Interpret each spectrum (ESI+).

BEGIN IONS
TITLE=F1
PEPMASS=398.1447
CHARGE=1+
83.050 37 C5H7O+
99.045 32 C5H7O2+
131.071 40 C6H11O3+
317.103 50 C17H17O6+ (loss of CH7NO3)
317.139 39
335.114 58 C17H19O7+ (loss of CH5NO2)
345.097 42 C18H17O7+ (loss of 2 H2O + NH3)
345.134 63
362.122 31
363.109 100 C18H19O8+ (loss of H2O + NH3)
363.145 71
380.130 59
381.115 86
381.159 56
END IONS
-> Composition C18H24NO9+; not identified further. Confidence 0.99. RT = 3.4 min

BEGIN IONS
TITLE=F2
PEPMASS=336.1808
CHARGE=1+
135.044 34 C8H7O2+
152.071 5 C8H10NO2+
153.055 10 C8H9O3+
155.034 5 C7H7O4+
163.039 13 C9H7O3+
194.081 7 C10H12NO3+
195.065 49 C10H11O4+
230.154 5 C15H20NO+
254.103 11 C12H16NO5+ (loss of C6H10)
290.140 5 C16H20NO4+ (loss of C2H6O)
304.141 6
318.137 5
319.129 4
336.181 100 C18H26NO5+ (precursor)
END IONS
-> Composition C18H26NO5+; not identified further. Confidence 0.99. RT = 3.4 min

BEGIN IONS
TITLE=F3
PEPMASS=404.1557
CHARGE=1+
231.102 30 C14H15O3+
263.092 36 C14H15O5+
277.108 32 C15H17O5+
291.087 34 C15H15O6+
305.103 46 C16H17O6+ (loss of CH9NO4)
309.097 41 C15H17O7+ (loss of C2H9NO3)
323.113 75 C16H19O7+ (loss of CH7NO3)
333.100 31
341.123 46 C16H21O8+ (loss of CH5NO2)
351.108 86 C17H19O8+ (loss of 2 H2O + NH3)
351.145 35
369.118 100 C17H21O9+ (loss of H2O + NH3)
387.121 30
404.160 55 C17H26NO10+ (precursor)
END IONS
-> Likely formula C17H22O10 ([M+NH4]+, ion C17H26NO10+). Confidence 0.92. RT = 3.4 min

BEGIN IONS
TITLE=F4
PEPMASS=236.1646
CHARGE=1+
96.081 2 C6H10N+
105.070 4 C8H9+
114.092 4 C6H12NO+
152.107 2 C9H14NO+ (loss of C5H8O)
164.107 1 C10H14NO+ (loss of C4H8O)
176.107 3 C11H14NO+ (loss of C3H8O)
190.122 2
204.102 3
204.121 1
208.170 1 C13H22NO+ (loss of CO)
218.082 2
218.118 2
218.154 24 C14H20NO+ (loss of H2O)
236.165 100 C14H22NO2+ (precursor)
END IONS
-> Composition C14H22NO2+; not identified further. Confidence 1.00. RT = 3.4 min

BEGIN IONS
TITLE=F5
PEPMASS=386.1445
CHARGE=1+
85.029 29 C4H5O2+
259.097 32 C15H15O4+
287.092 29 C16H15O5+ (loss of CH9NO4)
287.129 34
305.103 60 C16H17O6+ (loss of CH7NO3)
305.139 33
315.124 28
323.113 58 C16H19O7+ (loss of CH5NO2)
333.097 56 C17H17O7+ (loss of 2 H2O + NH3)
333.135 57
351.108 100 C17H19O8+ (loss of H2O + NH3)
351.146 62
369.115 68
369.156 28
END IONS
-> Composition C17H24NO9+; not identified further. Confidence 1.00. RT = 3.4 min

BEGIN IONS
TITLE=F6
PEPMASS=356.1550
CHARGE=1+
99.008 43 C4H3O3+
127.039 100 C6H7O3+
131.034 55 C5H7O4+
155.034 20 C7H7O4+
163.060 18 C6H11O5+
179.034 20 C9H7O4+
194.104 25 C7H16NO5+
207.029 17
239.055 29 C11H11O6+
321.098 23
321.135 24
338.125 21
339.110 23
339.148 20
END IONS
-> Composition C13H26NO10+; not identified further. Confidence 0.92. RT = 3.4 min

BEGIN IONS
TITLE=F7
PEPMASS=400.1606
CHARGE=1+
83.050 25 C5H7O+
85.029 26 C4H5O2+
87.045 30 C4H7O2+
111.045 30 C6H7O2+
127.039 25 C6H7O3+
155.034 40 C7H7O4+
173.045 33 C7H9O5+
273.113 31 C16H17O4+
301.108 38 C17H17O5+ (loss of CH9NO4)
319.118 64 C17H19O6+ (loss of CH7NO3)
337.129 49 C17H21O7+ (loss of CH5NO2)
347.113 67 C18H19O7+ (loss of 2 H2O + NH3)
365.124 100 C18H21O8+ (loss of H2O + NH3)
383.135 66 C18H23O9+ (loss of NH3)
END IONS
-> Likely formula C18H22O9 ([M+NH4]+, ion C18H26NO9+). Confidence 0.98. RT = 3.5 min

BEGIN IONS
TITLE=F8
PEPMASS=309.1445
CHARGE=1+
120.081 15 C8H10N+
124.076 11 C7H10NO+
166.087 10 C9H12NO2+
231.113 7 C13H15N2O2+ (loss of C2H6O3)
232.097 8 C13H14NO3+ (loss of C2H7NO2)
246.112 7 C14H16NO3+ (loss of CH5NO2)
249.124 16 C13H17N2O3+ (loss of C2H4O2)
259.143 7
263.139 10
264.123 8 C14H18NO4+ (loss of CH3NO)
277.119 30 C14H17N2O4+ (loss of CH4O)
291.134 32 C15H19N2O4+ (loss of H2O)
292.118 18 C15H18NO5+ (loss of NH3)
309.146 100 C15H21N2O5+ (precursor)
END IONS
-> Composition C15H21N2O5+; not identified further. Confidence 0.99. RT = 3.5 min

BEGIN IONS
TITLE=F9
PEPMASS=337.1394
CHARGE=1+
259.107 9
273.086 8
273.118 6
277.119 13 C14H17N2O4+ (loss of C2H4O2)
287.103 22 C15H15N2O4+ (loss of CH6O2)
291.133 8
292.119 6 C15H18NO5+ (loss of CH3NO)
301.114 5
305.114 36 C15H17N2O5+ (loss of CH4O)
305.150 11
319.129 28 C16H19N2O5+ (loss of H2O)
319.165 11
320.115 7 C16H18NO6+ (loss of NH3)
337.140 100 C16H21N2O6+ (precursor)
END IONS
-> Composition C16H21N2O6+; not identified further. Confidence 0.99. RT = 3.6 min

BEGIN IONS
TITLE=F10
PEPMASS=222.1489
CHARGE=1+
79.054 4 C6H7+
99.045 5 C5H7O2+
106.066 5 C7H8N+
107.086 4 C8H11+
108.081 13 C7H10N+
122.097 6 C8H12N+
150.092 25 C9H12NO+ (loss of C4H8O)
179.107 5 C11H15O2+ (loss of C2H5N)
190.086 6
190.123 6 C12H16NO+ (loss of CH4O)
194.154 5 C12H20NO+ (loss of CO)
204.102 4
204.139 9 C13H18NO+ (loss of H2O)
222.149 100 C13H20NO2+ (precursor)
END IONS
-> Composition C13H20NO2+; not identified further. Confidence 1.00. RT = 3.6 min

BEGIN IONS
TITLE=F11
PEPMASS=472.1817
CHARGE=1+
99.045 34 C5H7O2+
111.044 35 C6H7O2+
127.040 44 C6H7O3+
155.034 100 C7H7O4+
169.050 65 C8H9O4+
313.107 28 C18H17O5+
331.119 30 C18H19O6+
359.113 37 C19H19O7+
373.129 55 C20H21O7+ (loss of CH9NO4)
391.142 63
401.119 29
419.134 69 C21H23O9+ (loss of 2 H2O + NH3)
437.150 65
455.160 35
END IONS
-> Composition C21H30NO11+; not identified further. Confidence 0.99. RT = 3.6 min

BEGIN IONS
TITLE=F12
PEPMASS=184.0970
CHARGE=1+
79.055 3
81.071 4 C6H9+
84.082 3
96.081 6 C6H10N+ (loss of C3H4O3)
106.066 3
110.060 65 C6H8NO+ (loss of C3H6O2)
124.076 77 C7H10NO+ (loss of C2H4O2)
125.060 7 C7H9O2+ (loss of C2H5NO)
142.086 8 C7H12NO2+ (loss of C2H2O)
152.071 100 C8H10NO2+ (loss of CH4O)
156.102 3
166.086 4
166.123 5
184.097 43 C9H14NO3+ (precursor)
END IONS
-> Likely formula C9H13NO3 ([M+H]+, ion C9H14NO3+). Confidence 0.82. RT = 3.6 min

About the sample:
Source given for the study: environmental samples
Mass spectrometer: Q Exactive
Preparation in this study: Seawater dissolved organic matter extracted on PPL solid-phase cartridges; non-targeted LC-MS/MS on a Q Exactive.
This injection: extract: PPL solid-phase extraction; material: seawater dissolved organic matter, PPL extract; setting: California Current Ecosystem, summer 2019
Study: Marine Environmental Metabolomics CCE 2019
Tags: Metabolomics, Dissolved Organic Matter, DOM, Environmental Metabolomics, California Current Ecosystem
